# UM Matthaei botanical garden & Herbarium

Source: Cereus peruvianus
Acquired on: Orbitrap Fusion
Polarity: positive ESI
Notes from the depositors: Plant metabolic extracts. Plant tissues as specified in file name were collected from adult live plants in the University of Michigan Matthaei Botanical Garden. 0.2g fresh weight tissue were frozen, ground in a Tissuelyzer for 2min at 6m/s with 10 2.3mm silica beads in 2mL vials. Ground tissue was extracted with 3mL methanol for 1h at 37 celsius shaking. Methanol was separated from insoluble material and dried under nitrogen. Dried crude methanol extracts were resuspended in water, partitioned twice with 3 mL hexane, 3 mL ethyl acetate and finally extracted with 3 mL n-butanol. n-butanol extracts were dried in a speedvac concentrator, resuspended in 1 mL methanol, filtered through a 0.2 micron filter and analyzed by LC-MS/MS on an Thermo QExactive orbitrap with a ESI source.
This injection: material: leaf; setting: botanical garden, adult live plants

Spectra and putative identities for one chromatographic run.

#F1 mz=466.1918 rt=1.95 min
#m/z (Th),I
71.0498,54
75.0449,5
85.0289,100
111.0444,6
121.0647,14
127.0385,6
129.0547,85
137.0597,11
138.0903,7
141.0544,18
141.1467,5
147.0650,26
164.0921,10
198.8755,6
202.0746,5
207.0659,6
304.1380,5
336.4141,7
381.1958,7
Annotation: Ion C19H32NO12+, likely [M+NH4]+ of C19H28O12; structure open.
Candidates for C19H28O12 [M+NH4]+, with the chance of each: COc1cc(O)ccc1OC1OC(COC2OC(C)C(O)C(O)C2O)C(O)C(O)C1O 0.07 | COc1cc(OC2OC(COC3OC(C)C(O)C(O)C3O)C(O)C(O)C2O)ccc1O 0.04 | none of these 0.89
Assigned peaks: 304.1380 = C13H22NO7+ | 207.0659 = C11H11O4+ | 164.0921 = C6H14NO4+ | 147.0650 = C6H11O4+ | 141.0544 = C7H9O3+ | 137.0597 = C8H9O2+ | 129.0547 = C6H9O3+ | 127.0385 = C6H7O3+ | 121.0647 = C8H9O+ | 111.0444 = C6H7O2+ | 85.0289 = C4H5O2+ | 75.0449 = C3H7O2+ | 71.0498 = C4H7O+

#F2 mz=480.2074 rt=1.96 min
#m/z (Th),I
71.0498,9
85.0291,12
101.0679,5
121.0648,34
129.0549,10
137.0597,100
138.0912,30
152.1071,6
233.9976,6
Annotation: The ion is C20H34NO12+.
Assigned peaks: 152.1071 = C9H14NO+ | 137.0597 = C8H9O2+ | 129.0549 = C6H9O3+ | 121.0648 = C8H9O+ | 85.0291 = C4H5O2+ | 71.0498 = C4H7O+

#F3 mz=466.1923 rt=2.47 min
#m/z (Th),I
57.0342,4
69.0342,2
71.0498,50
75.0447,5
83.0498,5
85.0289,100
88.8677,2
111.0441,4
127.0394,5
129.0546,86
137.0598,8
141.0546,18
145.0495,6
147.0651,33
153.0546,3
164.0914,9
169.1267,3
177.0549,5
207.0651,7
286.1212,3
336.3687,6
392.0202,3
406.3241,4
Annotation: Ion C19H32NO12+, likely [M+NH4]+ of C19H28O12; structure open.
Assigned peaks: 207.0651 = C11H11O4+ | 177.0549 = C10H9O3+ | 164.0914 = C6H14NO4+ | 147.0651 = C6H11O4+ | 145.0495 = C6H9O4+ | 141.0546 = C7H9O3+ | 137.0598 = C8H9O2+ | 129.0546 = C6H9O3+ | 127.0394 = C6H7O3+ | 85.0289 = C4H5O2+ | 83.0498 = C5H7O+ | 75.0447 = C3H7O2+ | 71.0498 = C4H7O+ | 57.0342 = C3H5O+

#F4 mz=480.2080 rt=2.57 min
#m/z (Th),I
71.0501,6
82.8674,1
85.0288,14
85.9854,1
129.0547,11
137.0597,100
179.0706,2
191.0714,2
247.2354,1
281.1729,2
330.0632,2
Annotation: Ion C20H34NO12+, likely [M+NH4]+ of C20H30O12; structure open.
Assigned peaks: 137.0597 = C8H9O2+ | 129.0547 = C6H9O3+ | 85.0288 = C4H5O2+ | 71.0501 = C4H7O+

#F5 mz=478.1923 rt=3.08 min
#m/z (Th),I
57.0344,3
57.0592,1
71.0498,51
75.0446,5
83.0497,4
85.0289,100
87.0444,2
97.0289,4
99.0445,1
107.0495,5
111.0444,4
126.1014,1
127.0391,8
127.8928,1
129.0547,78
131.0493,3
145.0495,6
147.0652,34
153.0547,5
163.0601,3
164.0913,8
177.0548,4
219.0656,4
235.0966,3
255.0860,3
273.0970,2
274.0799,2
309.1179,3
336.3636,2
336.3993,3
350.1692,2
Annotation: C20H28O12, [M+NH4]+, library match (level 2). SMILES OC1C(C)OC(OC2C(Oc3ccccc3C(=O)OC)OC(CO)C(O)C2O)C(O)C1O Isomers are not excluded.
Assigned peaks: 309.1179 = C12H21O9+ | 273.0970 = C12H17O7+ | 255.0860 = C12H15O6+ | 164.0913 = C6H14NO4+ | 153.0547 = C8H9O3+ | 147.0652 = C6H11O4+ | 145.0495 = C6H9O4+ | 129.0547 = C6H9O3+ | 127.0391 = C6H7O3+ | 111.0444 = C6H7O2+ | 97.0289 = C5H5O2+ | 87.0444 = C4H7O2+ | 85.0289 = C4H5O2+ | 83.0497 = C5H7O+ | 75.0446 = C3H7O2+ | 71.0498 = C4H7O+ | 57.0344 = C3H5O+

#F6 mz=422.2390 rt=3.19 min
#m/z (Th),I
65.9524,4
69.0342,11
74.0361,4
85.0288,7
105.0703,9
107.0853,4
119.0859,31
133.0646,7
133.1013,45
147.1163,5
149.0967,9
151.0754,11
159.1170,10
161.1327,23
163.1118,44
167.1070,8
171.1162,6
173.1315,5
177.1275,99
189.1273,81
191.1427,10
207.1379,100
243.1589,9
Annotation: The ion is C19H36NO9+.
Assigned peaks: 243.1589 = C13H23O4+ | 207.1379 = C13H19O2+ | 191.1427 = C13H19O+ | 189.1273 = C13H17O+ | 177.1275 = C12H17O+ | 171.1162 = C13H15+ | 167.1070 = C10H15O2+ | 163.1118 = C11H15O+ | 161.1327 = C12H17+ | 159.1170 = C12H15+ | 151.0754 = C9H11O2+ | 149.0967 = C10H13O+ | 147.1163 = C11H15+ | 133.1013 = C10H13+ | 133.0646 = C9H9O+ | 119.0859 = C9H11+ | 107.0853 = C8H11+ | 105.0703 = C8H9+ | 85.0288 = C4H5O2+ | 69.0342 = C4H5O+

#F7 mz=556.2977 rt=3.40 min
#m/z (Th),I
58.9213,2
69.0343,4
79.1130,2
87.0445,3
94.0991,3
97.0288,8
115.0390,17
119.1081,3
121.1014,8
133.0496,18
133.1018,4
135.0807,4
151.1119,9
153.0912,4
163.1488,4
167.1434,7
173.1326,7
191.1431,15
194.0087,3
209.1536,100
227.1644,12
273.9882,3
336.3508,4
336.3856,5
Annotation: Ion formula probably C24H46NO13+.
Assigned peaks: 227.1644 = C13H23O3+ | 209.1536 = C13H21O2+ | 191.1431 = C13H19O+ | 173.1326 = C13H17+ | 167.1434 = C11H19O+ | 163.1488 = C12H19+ | 153.0912 = C9H13O2+ | 151.1119 = C10H15O+ | 133.1018 = C10H13+ | 133.0496 = C5H9O4+ | 121.1014 = C9H13+ | 115.0390 = C5H7O3+ | 97.0288 = C5H5O2+ | 69.0343 = C4H5O+

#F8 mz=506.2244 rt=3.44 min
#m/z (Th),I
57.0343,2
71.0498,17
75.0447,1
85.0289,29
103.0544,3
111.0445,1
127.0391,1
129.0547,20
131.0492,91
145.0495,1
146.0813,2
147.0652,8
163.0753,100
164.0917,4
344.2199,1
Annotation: Ion C22H36NO12+, likely [M+NH4]+ of C22H32O12; structure open.
Candidates for C22H32O12 [M+NH4]+, with the chance of each: COc1cc(C=CCO)ccc1OC1OC(COC2OC(C)C(O)C(O)C2O)C(O)C(O)C1O 0.19 | none of these 0.81
Assigned peaks: 164.0917 = C6H14NO4+ | 163.0753 = C10H11O2+ | 147.0652 = C6H11O4+ | 131.0492 = C9H7O+ | 129.0547 = C6H9O3+ | 85.0289 = C4H5O2+ | 71.0498 = C4H7O+
